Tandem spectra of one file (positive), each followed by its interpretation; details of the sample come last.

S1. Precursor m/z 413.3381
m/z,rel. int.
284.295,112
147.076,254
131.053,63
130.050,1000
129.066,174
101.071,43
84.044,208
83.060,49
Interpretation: [M+H]+ of C23H44N2O4; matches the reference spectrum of CCCCCCCCCCCCCCCCCC(=O)NC(CCC(N)=O)C(=O)O. Chain, branch and double-bond positions are not determined. Retention 8.1 min.
Annotated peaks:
- 83.060: C4H7N2+
- 84.044: C4H6NO+
- 101.071: C4H9N2O+
- 129.066: C5H9N2O2+
- 130.050: C5H8NO3+
- 147.076: C5H11N2O3+

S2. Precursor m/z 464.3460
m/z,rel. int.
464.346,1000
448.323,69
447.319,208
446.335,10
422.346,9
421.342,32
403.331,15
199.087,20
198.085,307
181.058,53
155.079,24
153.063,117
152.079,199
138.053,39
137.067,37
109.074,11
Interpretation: Level 3: related to the [M+Na]+ ion of Citrulline-C12:0, CCCCCCCCCCCC(=O)NC(CCCNC(N)=O)C(=O)O, with +C6H12 (+84.0939 Da). Likely C24H47N3O4, observed as [M+Na]+. Most simply C6H12 more (longer chain), position undetermined. The scaffold is a hypothesis. Retention 8.0 min.
Annotated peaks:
- 109.074: C4H10N2Na+
- 137.067: C5H10N2NaO+
- 138.053: C5H9NNaO2+
- 152.079: C5H11N3NaO+
- 153.063: C5H10N2NaO2+
- 155.079: C5H12N2NaO2+
- 181.058: C6H10N2NaO3+
- 198.085: C6H13N3NaO3+
- 447.319: C24H44N2NaO4+ (NH3 lost)
- 464.346: C24H47N3NaO4+ (precursor)

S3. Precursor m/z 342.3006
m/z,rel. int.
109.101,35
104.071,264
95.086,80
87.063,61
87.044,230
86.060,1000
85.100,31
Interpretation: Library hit: GABA-C16:0; C20H39NO3; [M+H]+; CCCCCCCCCCCCCCCC(=O)NCCCC(=O)O. The spectrum does not place double bonds or branches. Retention 8.1 min.
Annotated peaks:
- 85.100: C6H13+
- 86.060: C4H8NO+
- 87.044: C4H7O2+
- 95.086: C7H11+
- 104.071: C4H10NO2+
- 109.101: C8H13+

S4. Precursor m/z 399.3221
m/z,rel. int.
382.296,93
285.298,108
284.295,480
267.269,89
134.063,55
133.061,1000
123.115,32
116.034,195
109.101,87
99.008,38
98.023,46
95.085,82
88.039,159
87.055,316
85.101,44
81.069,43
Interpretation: [M+H]+ of C22H42N2O4; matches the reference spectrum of CCCCCCCCCCCCCCCCCC(=O)NC(CC(N)=O)C(=O)O. The spectrum does not place double bonds or branches. Retention 8.1 min.
Annotated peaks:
- 81.069: C6H9+
- 85.101: C6H13+
- 87.055: C3H7N2O+
- 88.039: C3H6NO2+
- 95.085: C7H11+
- 98.023: C4H4NO2+
- 99.008: C4H3O3+
- 109.101: C8H13+
- 116.034: C4H6NO3+
- 133.061: C4H9N2O3+
- 267.269: C18H35O+
- 284.295: C18H38NO+

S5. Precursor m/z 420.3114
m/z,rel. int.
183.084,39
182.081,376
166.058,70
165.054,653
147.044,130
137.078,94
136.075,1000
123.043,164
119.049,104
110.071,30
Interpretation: [M+H]+, C25H41NO4, C(CCCCC)CCCCCCCCCC(=O)NC(Cc1ccc(O)cc1)C(=O)O, Tyr-C16:0 [level 2] Chain, branch and double-bond positions are not determined. (Organic acids and derivatives / Carboxylic acids and derivatives). Retention 8.0 min.
Annotated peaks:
- 119.049: C8H7O+
- 136.075: C8H10NO+
- 147.044: C9H7O2+
- 165.054: C9H9O3+
- 182.081: C9H12NO3+

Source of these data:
MS platform: maXis
Study design: Crude synthetic mixtures of N-acyl amides, made with fatty acids of different chain lengths and unsaturation, were analysed by LC-MS/MS. The spectra serve as reference standards for reverse metabolomics searches of public datasets. There is no biological comparison.
Method: LC-MS/MS positive mode, maXis Q-ToF
Material: synthetic N-acyl amide mixture from C18:0 fatty acid
Run type: standard
Dataset: Synthetic mixtures of acyl amides
